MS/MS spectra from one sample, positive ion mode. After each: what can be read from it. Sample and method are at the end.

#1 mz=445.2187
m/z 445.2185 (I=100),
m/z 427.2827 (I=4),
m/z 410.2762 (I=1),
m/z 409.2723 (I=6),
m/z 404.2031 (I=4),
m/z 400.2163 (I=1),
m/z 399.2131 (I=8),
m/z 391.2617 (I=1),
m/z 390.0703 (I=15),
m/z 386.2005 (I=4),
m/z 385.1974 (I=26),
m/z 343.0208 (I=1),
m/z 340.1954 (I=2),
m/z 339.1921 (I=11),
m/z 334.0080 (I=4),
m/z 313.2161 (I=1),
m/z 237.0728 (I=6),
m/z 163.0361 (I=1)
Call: C23H34NaO7+; most likely C23H34O7 as [M+Na]+. No structure assigned. Retention time: 296 s.
Annotated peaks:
163.0361 C7H8NaO3+
237.0728 C10H14NaO5+
339.1921 C20H28NaO3+ loss of C3H6O4
385.1974 C21H30NaO5+ loss of C2H4O2
399.2131 C22H32NaO5+ loss of CH2O2
445.2185 precursor

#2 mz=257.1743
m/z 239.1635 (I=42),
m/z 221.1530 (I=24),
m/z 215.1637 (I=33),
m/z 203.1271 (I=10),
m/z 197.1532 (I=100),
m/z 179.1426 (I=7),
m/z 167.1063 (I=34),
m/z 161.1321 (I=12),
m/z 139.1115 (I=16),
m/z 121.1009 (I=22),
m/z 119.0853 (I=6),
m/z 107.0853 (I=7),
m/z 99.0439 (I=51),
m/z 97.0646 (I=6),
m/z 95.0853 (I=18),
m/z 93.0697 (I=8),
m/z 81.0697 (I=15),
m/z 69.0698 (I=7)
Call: The ion is C14H25O4+. Retention time: 398 s.
Annotated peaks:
69.0698 C5H9+ loss of C9H16O4
81.0697 C6H9+ loss of C8H16O4
93.0697 C7H9+ loss of C7H16O4
95.0853 C7H11+ loss of C7H14O4
97.0646 C6H9O+ loss of C8H16O3
99.0439 C5H7O2+ loss of C9H18O2
107.0853 C8H11+ loss of C6H14O4
119.0853 C9H11+ loss of C5H14O4
121.1009 C9H13+ loss of C5H12O4
139.1115 C9H15O+ loss of C5H10O3
161.1321 C12H17+ loss of C2H8O4
167.1063 C10H15O2+ loss of C4H10O2
179.1426 C12H19O+ loss of C2H6O3
197.1532 C12H21O2+ loss of C2H4O2
203.1271 C10H19O4+ loss of C4H6
215.1637 C12H23O3+ loss of C2H2O
221.1530 C14H21O2+ loss of 2 H2O
239.1635 C14H23O3+ loss of H2O

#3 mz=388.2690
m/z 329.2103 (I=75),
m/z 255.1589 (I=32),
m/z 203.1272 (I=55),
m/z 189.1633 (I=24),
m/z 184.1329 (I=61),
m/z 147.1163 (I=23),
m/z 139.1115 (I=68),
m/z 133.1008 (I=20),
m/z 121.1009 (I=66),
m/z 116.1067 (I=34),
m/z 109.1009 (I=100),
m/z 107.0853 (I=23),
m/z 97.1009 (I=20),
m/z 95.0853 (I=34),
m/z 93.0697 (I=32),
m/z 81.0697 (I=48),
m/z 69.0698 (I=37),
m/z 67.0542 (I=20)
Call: The ion is C20H38NO6+. Retention time: 390 s.
Annotated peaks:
67.0542 C5H7+
69.0698 C5H9+
81.0697 C6H9+
93.0697 C7H9+
95.0853 C7H11+
97.1009 C7H13+
107.0853 C8H11+
109.1009 C8H13+
121.1009 C9H13+
133.1008 C10H13+
139.1115 C9H15O+
147.1163 C11H15+
184.1329 C10H18NO2+
189.1633 C14H21+ loss of C6H17NO6
203.1272 C10H19O4+ loss of C10H19NO2
255.1589 C14H23O4+ loss of C6H15NO2

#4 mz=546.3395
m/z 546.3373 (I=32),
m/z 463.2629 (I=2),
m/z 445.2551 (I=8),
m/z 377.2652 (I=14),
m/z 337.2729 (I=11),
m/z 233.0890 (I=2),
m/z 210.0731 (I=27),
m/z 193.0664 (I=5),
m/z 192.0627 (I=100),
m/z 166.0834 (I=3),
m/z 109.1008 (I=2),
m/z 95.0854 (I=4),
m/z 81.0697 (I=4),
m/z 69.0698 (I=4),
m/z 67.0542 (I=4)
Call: C29H49NNaO7+; most likely C29H49NO7 as [M+Na]+. No structure assigned. Retention time: 500 s.
Annotated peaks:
95.0854 C7H11+
192.0627 C8H11NNaO3+
210.0731 C8H13NNaO4+
337.2729 C21H37O3+
377.2652 C21H38NaO4+ loss of C8H11NO3
445.2551 C24H38NaO6+ loss of C5H11NO
546.3373 precursor

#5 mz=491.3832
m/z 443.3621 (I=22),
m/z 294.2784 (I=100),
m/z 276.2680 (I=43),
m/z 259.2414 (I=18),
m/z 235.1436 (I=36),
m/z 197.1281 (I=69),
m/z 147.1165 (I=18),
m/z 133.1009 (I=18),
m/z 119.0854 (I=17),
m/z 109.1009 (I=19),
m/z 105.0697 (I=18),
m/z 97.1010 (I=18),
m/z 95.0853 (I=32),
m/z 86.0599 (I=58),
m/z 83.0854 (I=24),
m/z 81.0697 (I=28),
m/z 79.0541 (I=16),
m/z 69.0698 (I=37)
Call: The ion is C29H51N2O4+. Retention time: 459 s.
Annotated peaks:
69.0698 C5H9+
79.0541 C6H7+
81.0697 C6H9+
83.0854 C6H11+
86.0599 C4H8NO+
95.0853 C7H11+
97.1010 C7H13+
105.0697 C8H9+
109.1009 C8H13+
119.0854 C9H11+
133.1009 C10H13+
147.1165 C11H15+
197.1281 C10H17N2O2+
235.1436 C13H19N2O2+
259.2414 C19H31+
276.2680 C19H34N+
294.2784 C19H36NO+ loss of C10H15NO3
443.3621 C28H47N2O2+ loss of CH4O2

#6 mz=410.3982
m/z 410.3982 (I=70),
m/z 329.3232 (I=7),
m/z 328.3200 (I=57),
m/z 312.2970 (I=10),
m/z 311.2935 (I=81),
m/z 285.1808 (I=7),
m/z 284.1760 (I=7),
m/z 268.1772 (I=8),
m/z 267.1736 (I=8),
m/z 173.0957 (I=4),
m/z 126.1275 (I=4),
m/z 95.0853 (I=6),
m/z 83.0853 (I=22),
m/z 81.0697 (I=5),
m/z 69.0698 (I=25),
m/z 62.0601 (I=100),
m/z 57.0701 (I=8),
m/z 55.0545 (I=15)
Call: Lipid: NAE 24:1 (C26H51NO2, [M+H]+). Retention time: 501 s.
Annotated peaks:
55.0545 C4H7+
57.0701 C4H9+
62.0601 C2H8NO+
69.0698 C5H9+
81.0697 C6H9+
83.0853 C6H11+
95.0853 C7H11+
311.2935 C20H39O2+ loss of C6H13N
328.3200 C20H42NO2+ loss of C6H10
410.3982 precursor

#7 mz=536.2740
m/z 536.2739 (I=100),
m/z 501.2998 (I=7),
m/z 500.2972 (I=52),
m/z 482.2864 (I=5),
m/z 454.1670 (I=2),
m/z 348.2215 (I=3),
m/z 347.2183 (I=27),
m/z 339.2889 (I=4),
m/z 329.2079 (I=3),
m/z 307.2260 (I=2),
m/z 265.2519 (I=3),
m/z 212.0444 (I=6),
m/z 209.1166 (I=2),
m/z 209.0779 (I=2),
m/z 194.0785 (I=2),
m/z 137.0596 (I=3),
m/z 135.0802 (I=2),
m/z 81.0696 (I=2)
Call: C27H44ClNNaO6+; most likely C27H44ClNO6 as [M+Na]+. No structure assigned. Retention time: 418 s.
Annotated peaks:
137.0596 C8H9O2+
194.0785 C8H13NNaO3+
209.0779 C9H14NaO4+
212.0444 C8H12ClNNaO2+
265.2519 C18H33O+
329.2079 C19H30NaO3+
339.2889 C21H39O3+ loss of C6H5ClNNaO3
347.2183 C19H32NaO4+ loss of C8H12ClNO2
500.2972 C27H43NNaO6+ loss of HCl
536.2739 precursor

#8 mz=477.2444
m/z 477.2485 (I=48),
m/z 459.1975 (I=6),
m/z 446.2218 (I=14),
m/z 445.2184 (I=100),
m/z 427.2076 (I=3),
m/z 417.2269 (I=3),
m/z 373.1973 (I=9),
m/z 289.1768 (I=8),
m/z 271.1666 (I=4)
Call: C24H38NaO8+; most likely C24H38O8 as [M+Na]+. No structure assigned. Retention time: 299 s.
Annotated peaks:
289.1768 C16H26NaO3+ loss of C8H12O5
373.1973 C20H30NaO5+ loss of C4H8O3
445.2184 C23H34NaO7+ loss of CH4O
477.2485 precursor

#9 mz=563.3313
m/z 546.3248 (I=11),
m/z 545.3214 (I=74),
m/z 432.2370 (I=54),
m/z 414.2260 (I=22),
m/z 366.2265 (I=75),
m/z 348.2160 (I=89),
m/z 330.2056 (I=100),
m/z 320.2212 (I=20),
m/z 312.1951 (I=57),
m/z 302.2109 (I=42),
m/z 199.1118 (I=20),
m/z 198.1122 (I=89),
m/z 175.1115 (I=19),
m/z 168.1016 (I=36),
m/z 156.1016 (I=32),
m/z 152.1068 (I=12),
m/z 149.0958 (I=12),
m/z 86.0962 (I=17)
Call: C30H47N2O8+; most likely C30H46N2O8 as [M+H]+. No structure assigned. Retention time: 292 s.
Annotated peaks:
86.0962 C5H12N+
149.0958 C10H13O+
152.1068 C9H14NO+
156.1016 C8H14NO2+
168.1016 C9H14NO2+
175.1115 C12H15O+
198.1122 C10H16NO3+
199.1118 C14H15O+
302.2109 C19H28NO2+
312.1951 C20H26NO2+
320.2212 C19H30NO3+
330.2056 C20H28NO3+
348.2160 C20H30NO4+
366.2265 C20H32NO5+ loss of C10H15NO3
414.2260 C24H32NO5+ loss of C6H15NO3
432.2370 C24H34NO6+ loss of C6H13NO2
545.3214 C30H45N2O7+ loss of H2O

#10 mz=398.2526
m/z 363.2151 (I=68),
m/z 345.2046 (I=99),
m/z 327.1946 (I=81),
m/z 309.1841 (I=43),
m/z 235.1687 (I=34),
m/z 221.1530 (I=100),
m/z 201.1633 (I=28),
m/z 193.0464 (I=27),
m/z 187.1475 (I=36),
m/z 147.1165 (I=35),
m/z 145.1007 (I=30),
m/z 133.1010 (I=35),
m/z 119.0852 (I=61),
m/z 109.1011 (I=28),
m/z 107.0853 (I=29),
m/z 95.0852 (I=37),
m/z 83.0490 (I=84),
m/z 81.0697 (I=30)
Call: C21H36NO6+; most likely C21H32O6 as [M+NH4]+. No structure assigned. Retention time: 290 s.
Annotated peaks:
81.0697 C6H9+
83.0490 C5H7O+
95.0852 C7H11+
107.0853 C8H11+
109.1011 C8H13+
119.0852 C9H11+
133.1010 C10H13+
145.1007 C11H13+
147.1165 C11H15+
187.1475 C14H19+
201.1633 C15H21+ loss of C6H15NO6
221.1530 C14H21O2+ loss of C7H15NO4
235.1687 C15H23O2+ loss of C6H13NO4
309.1841 C21H25O2+ loss of H11NO4
327.1946 C21H27O3+ loss of H9NO3
345.2046 C21H29O4+ loss of 2 H2O + NH3
363.2151 C21H31O5+ loss of H2O + NH3

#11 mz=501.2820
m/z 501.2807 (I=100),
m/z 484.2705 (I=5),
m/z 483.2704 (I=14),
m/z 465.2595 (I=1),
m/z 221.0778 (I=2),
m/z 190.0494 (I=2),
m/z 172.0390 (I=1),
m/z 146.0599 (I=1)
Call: C27H42NaO7+; most likely C27H42O7 as [M+Na]+. No structure assigned. Retention time: 297 s.
Annotated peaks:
221.0778 C10H14NaO4+
483.2704 C27H40NaO6+ loss of H2O
501.2807 precursor

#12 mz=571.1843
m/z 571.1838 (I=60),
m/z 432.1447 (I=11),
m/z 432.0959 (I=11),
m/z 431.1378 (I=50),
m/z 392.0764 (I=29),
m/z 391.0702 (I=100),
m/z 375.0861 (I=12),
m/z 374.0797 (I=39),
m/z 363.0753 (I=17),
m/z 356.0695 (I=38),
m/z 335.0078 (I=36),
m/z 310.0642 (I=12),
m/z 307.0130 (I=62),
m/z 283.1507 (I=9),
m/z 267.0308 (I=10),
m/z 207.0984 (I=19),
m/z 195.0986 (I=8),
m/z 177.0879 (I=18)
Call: Best formula C25H24F2N8O6 as [M+H]+; not identified further. Retention time: 272 s.
Annotated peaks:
177.0879 C7H9N6+
195.0986 C7H11N6O+
356.0695 C15H8F2N7O2+
432.0959 C21H13FN6O4+•
432.1447 C23H19FN5O3+ loss of C2H6FN3O3
571.1838 precursor

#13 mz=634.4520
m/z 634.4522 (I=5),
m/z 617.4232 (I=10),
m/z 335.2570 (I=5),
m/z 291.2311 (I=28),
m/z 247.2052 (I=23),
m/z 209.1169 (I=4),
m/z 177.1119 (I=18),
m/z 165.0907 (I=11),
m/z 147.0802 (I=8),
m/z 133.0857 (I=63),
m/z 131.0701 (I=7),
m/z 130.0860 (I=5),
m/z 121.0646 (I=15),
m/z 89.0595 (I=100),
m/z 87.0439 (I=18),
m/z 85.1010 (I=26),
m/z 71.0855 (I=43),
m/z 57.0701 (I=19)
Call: The ion is C33H64NO10+. Retention time: 421 s.
Annotated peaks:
57.0701 C4H9+
71.0855 C5H11+
85.1010 C6H13+
87.0439 C4H7O2+
89.0595 C4H9O2+
121.0646 C8H9O+
131.0701 C6H11O3+
133.0857 C6H13O3+
147.0802 C10H11O+
165.0907 C10H13O2+
177.1119 C8H17O4+
209.1169 C12H17O3+
247.2052 C17H27O+
291.2311 C19H31O2+
335.2570 C21H35O3+
617.4232 C33H61O10+ loss of NH3
634.4522 precursor

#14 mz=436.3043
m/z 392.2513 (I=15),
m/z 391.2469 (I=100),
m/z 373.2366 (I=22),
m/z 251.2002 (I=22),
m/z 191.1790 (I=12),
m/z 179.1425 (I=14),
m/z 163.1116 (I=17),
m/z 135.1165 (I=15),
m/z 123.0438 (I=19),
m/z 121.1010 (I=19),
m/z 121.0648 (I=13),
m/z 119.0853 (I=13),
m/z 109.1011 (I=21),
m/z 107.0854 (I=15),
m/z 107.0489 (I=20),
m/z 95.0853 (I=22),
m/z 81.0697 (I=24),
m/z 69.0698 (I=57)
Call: Tentative composition C25H42NO5+. Retention time: 396 s.
Annotated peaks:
69.0698 C5H9+
81.0697 C6H9+
95.0853 C7H11+
107.0489 C7H7O+
107.0854 C8H11+
109.1011 C8H13+
119.0853 C9H11+
121.0648 C8H9O+
121.1010 C9H13+
123.0438 C7H7O2+
135.1165 C10H15+
163.1116 C11H15O+
179.1425 C12H19O+
191.1790 C14H23+
251.2002 C16H27O2+ loss of C9H15NO3
373.2366 C23H33O4+ loss of C2H9NO
391.2469 C23H35O5+ loss of C2H7N

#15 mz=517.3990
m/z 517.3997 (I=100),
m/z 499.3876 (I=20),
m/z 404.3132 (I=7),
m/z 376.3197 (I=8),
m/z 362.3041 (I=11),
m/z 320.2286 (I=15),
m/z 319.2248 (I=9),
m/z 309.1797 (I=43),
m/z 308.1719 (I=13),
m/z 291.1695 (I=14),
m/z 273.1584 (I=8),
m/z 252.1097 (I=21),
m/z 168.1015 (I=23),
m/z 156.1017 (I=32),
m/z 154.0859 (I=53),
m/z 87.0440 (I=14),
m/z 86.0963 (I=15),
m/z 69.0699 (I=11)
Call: Best formula C31H52N2O4 as [M+H]+; not identified further. Retention time: 523 s.
Annotated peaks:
69.0699 C5H9+
86.0963 C5H12N+
87.0440 C4H7O2+
154.0859 C8H12NO2+
156.1017 C8H14NO2+
168.1015 C9H14NO2+
252.1097 C12H16N2O4+•
273.1584 C16H21N2O2+
291.1695 C16H23N2O3+
308.1719 C16H24N2O4+•
309.1797 C16H25N2O4+
362.3041 C23H40NO2+ loss of C8H13NO2
376.3197 C24H42NO2+ loss of C7H11NO2
499.3876 C31H51N2O3+ loss of H2O
517.3997 precursor

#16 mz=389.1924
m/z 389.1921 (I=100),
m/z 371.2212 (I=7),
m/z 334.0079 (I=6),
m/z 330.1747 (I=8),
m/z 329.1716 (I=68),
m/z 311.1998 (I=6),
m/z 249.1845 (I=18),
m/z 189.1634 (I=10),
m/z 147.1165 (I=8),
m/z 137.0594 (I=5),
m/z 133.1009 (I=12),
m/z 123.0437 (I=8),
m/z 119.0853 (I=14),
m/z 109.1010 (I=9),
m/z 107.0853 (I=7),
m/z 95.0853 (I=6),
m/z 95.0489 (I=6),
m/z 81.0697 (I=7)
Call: C20H30NaO6+; most likely C20H30O6 as [M+Na]+. No structure assigned. Retention time: 306 s.
Annotated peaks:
81.0697 C6H9+
95.0489 C6H7O+
95.0853 C7H11+
107.0853 C8H11+
109.1010 C8H13+
119.0853 C9H11+
123.0437 C7H7O2+
133.1009 C10H13+
137.0594 C8H9O2+
147.1165 C11H15+
189.1634 C14H21+
249.1845 C16H25O2+ loss of C4H5NaO4
329.1716 C18H26NaO4+ loss of C2H4O2
389.1921 precursor

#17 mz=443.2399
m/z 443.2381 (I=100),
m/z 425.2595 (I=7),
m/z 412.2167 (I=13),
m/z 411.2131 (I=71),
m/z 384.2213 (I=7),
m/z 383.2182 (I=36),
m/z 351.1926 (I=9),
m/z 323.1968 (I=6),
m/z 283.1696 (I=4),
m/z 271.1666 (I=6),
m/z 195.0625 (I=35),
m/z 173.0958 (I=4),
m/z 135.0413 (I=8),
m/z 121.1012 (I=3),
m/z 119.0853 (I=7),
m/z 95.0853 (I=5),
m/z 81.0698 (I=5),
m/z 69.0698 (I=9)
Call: C24H36NaO6+; most likely C24H36O6 as [M+Na]+. No structure assigned. Retention time: 394 s.
Annotated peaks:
69.0698 C5H9+
81.0698 C6H9+
95.0853 C7H11+
119.0853 C9H11+
121.1012 C9H13+
135.0413 C6H8NaO2+
173.0958 C12H13O+
195.0625 C8H12NaO4+
271.1666 C16H24NaO2+ loss of C8H12O4
283.1696 C19H23O2+ loss of C5H13NaO4
323.1968 C20H28NaO2+ loss of C4H8O4
351.1926 C21H28NaO3+ loss of C3H8O3
383.2182 C22H32NaO4+ loss of C2H4O2
411.2131 C23H32NaO5+ loss of CH4O
443.2381 precursor

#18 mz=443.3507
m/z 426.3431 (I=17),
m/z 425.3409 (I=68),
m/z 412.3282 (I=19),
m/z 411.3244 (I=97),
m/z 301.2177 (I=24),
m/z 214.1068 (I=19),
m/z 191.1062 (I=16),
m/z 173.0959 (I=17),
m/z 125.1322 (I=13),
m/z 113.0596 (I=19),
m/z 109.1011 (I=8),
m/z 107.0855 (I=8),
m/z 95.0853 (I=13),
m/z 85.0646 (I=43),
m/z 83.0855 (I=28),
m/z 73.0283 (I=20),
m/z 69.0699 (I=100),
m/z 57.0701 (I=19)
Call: The ion is C29H47O3+. Likely class: Steroids and steroid derivatives. Retention time: 594 s.
Annotated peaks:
57.0701 C4H9+
69.0699 C5H9+
73.0283 C3H5O2+
83.0855 C6H11+
85.0646 C5H9O+
95.0853 C7H11+
107.0855 C8H11+
109.1011 C8H13+
113.0596 C6H9O2+
125.1322 C9H17+
173.0959 C12H13O+
191.1062 C12H15O2+
411.3244 C28H43O2+ loss of CH4O
425.3409 C29H45O2+ loss of H2O

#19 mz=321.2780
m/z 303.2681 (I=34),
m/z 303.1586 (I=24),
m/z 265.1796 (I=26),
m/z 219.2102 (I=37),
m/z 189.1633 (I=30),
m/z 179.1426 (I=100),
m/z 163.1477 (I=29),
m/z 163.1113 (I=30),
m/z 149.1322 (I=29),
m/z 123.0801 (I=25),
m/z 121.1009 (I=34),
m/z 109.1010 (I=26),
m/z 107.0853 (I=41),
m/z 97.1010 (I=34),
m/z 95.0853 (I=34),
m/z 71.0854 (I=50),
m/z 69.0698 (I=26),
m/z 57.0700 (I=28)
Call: The ion is C21H37O2+. Retention time: 482 s.
Annotated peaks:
57.0700 C4H9+
69.0698 C5H9+
71.0854 C5H11+
95.0853 C7H11+
97.1010 C7H13+
107.0853 C8H11+
109.1010 C8H13+
121.1009 C9H13+
123.0801 C8H11O+ loss of C13H26O
149.1322 C11H17+ loss of C10H20O2
163.1113 C11H15O+ loss of C10H22O
163.1477 C12H19+ loss of C9H18O2
179.1426 C12H19O+ loss of C9H18O
189.1633 C14H21+ loss of C7H16O2
219.2102 C16H27+ loss of C5H10O2
303.2681 C21H35O+ loss of H2O

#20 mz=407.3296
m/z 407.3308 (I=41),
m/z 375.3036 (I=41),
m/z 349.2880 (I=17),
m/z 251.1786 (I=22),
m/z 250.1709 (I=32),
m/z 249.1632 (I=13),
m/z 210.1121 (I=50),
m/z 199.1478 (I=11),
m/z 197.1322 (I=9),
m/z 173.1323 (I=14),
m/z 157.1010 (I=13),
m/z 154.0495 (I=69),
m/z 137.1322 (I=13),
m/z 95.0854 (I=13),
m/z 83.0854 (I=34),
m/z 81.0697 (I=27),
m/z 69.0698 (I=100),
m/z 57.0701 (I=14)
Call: The ion is C29H43O+. Likely class: Steroids and steroid derivatives. Retention time: 607 s.
Annotated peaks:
57.0701 C4H9+
69.0698 C5H9+
81.0697 C6H9+
83.0854 C6H11+
95.0854 C7H11+
137.1322 C10H17+
157.1010 C12H13+
173.1323 C13H17+
197.1322 C15H17+
199.1478 C15H19+
249.1632 C19H21+ loss of C10H22O
250.1709 C19H22+•
251.1786 C19H23+ loss of C10H20O
349.2880 C26H37+ loss of C3H6O
375.3036 C28H39+ loss of CH4O
407.3308 precursor
Chance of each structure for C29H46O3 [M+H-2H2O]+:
0.22 COC1C=C2C(=CCC3(C)C2CCC3C(C)C=CC(C)C(C)C)C2(C)CCC(O)CC12O
0.08 COC1C2=C3CCC(C(C)C=CC(C)C(C)C)C3(C)CCC2C2(C)CCC(O)CC23OC13
0.70 something else

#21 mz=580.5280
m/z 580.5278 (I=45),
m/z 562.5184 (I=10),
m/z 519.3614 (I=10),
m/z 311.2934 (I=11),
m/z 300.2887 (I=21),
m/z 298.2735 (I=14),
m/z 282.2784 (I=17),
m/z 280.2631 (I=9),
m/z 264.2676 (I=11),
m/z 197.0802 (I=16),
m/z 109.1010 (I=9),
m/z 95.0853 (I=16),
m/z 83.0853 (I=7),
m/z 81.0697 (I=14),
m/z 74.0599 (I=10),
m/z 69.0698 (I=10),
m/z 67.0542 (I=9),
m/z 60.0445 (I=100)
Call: C36H70NO4+; most likely C36H69NO4 as [M+H]+. No structure assigned. Retention time: 541 s.
Annotated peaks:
60.0445 C2H6NO+
67.0542 C5H7+
69.0698 C5H9+
74.0599 C3H8NO+
81.0697 C6H9+
83.0853 C6H11+
95.0853 C7H11+
109.1010 C8H13+
197.0802 C10H13O4+
264.2676 C18H34N+
280.2631 C18H34NO+
282.2784 C18H36NO+
298.2735 C18H36NO2+
300.2887 C18H38NO2+
311.2934 C20H39O2+
562.5184 C36H68NO3+ loss of H2O
580.5278 precursor

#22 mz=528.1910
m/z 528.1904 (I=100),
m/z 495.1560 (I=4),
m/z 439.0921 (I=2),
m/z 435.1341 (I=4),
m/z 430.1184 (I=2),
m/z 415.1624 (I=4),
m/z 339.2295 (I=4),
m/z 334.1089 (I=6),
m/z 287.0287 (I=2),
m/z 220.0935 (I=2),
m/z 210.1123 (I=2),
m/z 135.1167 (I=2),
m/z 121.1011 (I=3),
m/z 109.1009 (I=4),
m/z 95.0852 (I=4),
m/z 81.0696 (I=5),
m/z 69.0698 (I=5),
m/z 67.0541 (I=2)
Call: [M+Na]+ of C29H24FN7O: Adavivint, CC(C)CC(=O)Nc1cncc(-c2ccc3[nH]nc(-c4nc5c(-c6cccc(F)c6)cncc5[nH]4)c3c2)c1, or an isomer much like it. Retention time: 505 s.
Annotated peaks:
67.0541 C5H7+
69.0698 C5H9+
81.0696 C6H9+
95.0852 C7H11+
109.1009 C8H13+
121.1011 C9H13+
220.0935 C8H10N7O+
415.1624 C24H20N6Na+ loss of C5H4FNO
430.1184 C23H14FN7Na+ loss of C6H10O
528.1904 precursor

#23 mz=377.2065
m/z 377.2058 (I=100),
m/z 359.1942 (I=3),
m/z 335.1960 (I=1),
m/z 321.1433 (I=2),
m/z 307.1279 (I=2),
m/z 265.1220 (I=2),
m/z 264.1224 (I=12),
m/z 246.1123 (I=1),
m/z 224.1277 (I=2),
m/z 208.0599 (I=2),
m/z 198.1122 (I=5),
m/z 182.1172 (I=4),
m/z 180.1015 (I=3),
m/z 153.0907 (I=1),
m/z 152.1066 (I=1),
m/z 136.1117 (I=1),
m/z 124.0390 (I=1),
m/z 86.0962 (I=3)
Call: Formula C20H28N2O5 ([M+H]+), rings plus double bonds: 8. No structure assigned. Retention time: 283 s.
Annotated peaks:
86.0962 C5H12N+
124.0390 C6H6NO2+
136.1117 C9H14N+
152.1066 C9H14NO+
153.0907 C9H13O2+
180.1015 C10H14NO2+ loss of C10H15NO3
182.1172 C10H16NO2+ loss of C10H13NO3
198.1122 C10H16NO3+ loss of C10H13NO2
208.0599 C10H10NO4+ loss of C10H19NO
224.1277 C12H18NO3+ loss of C8H11NO2
246.1123 C14H16NO3+ loss of C6H13NO2
264.1224 C14H18NO4+ loss of C6H11NO
265.1220 C18H17O2+ loss of C2H12N2O3
307.1279 C15H19N2O5+ loss of C5H10
321.1433 C16H21N2O5+ loss of C4H8
335.1960 C18H27N2O4+ loss of C2H2O
377.2058 precursor

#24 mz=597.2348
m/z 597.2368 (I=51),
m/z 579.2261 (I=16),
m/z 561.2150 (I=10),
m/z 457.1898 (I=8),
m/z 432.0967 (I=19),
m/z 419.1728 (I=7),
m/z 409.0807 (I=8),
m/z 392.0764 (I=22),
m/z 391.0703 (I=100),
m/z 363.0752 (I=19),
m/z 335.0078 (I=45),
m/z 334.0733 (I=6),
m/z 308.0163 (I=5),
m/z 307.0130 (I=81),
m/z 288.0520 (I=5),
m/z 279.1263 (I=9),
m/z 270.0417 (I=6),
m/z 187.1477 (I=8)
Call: Formula C28H30F2N8O5 ([M+H]+), rings plus double bonds: 17. No structure assigned. Retention time: 323 s.
Annotated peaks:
187.1477 C14H19+
279.1263 C10H17F2N4O3+
561.2150 C28H27F2N8O3+ loss of 2 H2O
579.2261 C28H29F2N8O4+ loss of H2O
597.2368 precursor

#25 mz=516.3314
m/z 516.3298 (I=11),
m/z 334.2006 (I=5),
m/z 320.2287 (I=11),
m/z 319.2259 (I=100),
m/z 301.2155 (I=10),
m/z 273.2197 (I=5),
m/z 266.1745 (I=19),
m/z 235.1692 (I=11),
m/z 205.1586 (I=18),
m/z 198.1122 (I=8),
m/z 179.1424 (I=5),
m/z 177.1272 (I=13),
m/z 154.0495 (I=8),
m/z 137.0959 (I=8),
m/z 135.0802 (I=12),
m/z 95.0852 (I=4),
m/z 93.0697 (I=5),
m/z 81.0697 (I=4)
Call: Tentative composition C30H46NO6+. Retention time: 581 s.
Annotated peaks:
93.0697 C7H9+
95.0852 C7H11+
135.0802 C9H11O+
137.0959 C9H13O+
154.0495 C7H8NO3+
177.1272 C12H17O+
179.1424 C12H19O+
198.1122 C10H16NO3+
205.1586 C14H21O+
235.1692 C15H23O2+
266.1745 C15H24NO3+
273.2197 C19H29O+
301.2155 C20H29O2+
319.2259 C20H31O3+ loss of C10H15NO3
334.2006 C19H28NO4+ loss of C11H18O2
516.3298 precursor

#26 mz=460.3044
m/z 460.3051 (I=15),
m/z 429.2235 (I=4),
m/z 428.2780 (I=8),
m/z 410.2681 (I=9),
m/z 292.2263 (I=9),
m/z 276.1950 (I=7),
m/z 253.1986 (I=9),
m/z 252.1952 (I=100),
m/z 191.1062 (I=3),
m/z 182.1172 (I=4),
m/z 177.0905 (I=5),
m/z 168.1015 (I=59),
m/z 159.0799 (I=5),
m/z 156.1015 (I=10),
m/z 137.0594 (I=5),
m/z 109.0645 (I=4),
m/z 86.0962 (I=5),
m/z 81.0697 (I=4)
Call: The ion is C27H42NO5+. Retention time: 397 s.
Annotated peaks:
81.0697 C6H9+
86.0962 C5H12N+
109.0645 C7H9O+
137.0594 C8H9O2+
156.1015 C8H14NO2+
159.0799 C11H11O+
168.1015 C9H14NO2+
177.0905 C11H13O2+
252.1952 C15H26NO2+
276.1950 C17H26NO2+ loss of C10H16O3
292.2263 C18H30NO2+ loss of C9H12O3
410.2681 C26H36NO3+ loss of CH6O2
428.2780 C26H38NO4+ loss of CH4O
460.3051 precursor

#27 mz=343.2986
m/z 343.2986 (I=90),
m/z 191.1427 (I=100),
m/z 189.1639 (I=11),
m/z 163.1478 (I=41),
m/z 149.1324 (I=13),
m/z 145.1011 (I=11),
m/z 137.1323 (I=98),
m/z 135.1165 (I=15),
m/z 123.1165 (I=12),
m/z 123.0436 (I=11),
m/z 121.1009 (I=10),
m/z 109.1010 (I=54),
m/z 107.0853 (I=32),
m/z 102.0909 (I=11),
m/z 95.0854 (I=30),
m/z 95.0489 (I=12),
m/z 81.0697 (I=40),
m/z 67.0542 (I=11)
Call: The ion is C24H39O+. Retention time: 568 s.
Annotated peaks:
67.0542 C5H7+
81.0697 C6H9+
95.0489 C6H7O+
95.0854 C7H11+
107.0853 C8H11+
109.1010 C8H13+
121.1009 C9H13+
123.1165 C9H15+
135.1165 C10H15+
137.1323 C10H17+
145.1011 C11H13+ loss of C13H26O
149.1324 C11H17+ loss of C13H22O
163.1478 C12H19+ loss of C12H20O
189.1639 C14H21+ loss of C10H18O
191.1427 C13H19O+ loss of C11H20
343.2986 precursor

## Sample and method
Organism or sample type: Alternaria
Acquired on: Q Exactive
Preparation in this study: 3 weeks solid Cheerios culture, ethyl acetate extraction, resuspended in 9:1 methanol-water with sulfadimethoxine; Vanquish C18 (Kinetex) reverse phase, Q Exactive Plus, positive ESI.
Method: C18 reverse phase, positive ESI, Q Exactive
Material: fungal culture extract
Time: 3 weeks
Extract: ethyl acetate
Dataset: Chemical and Genetic Fungal Diversity
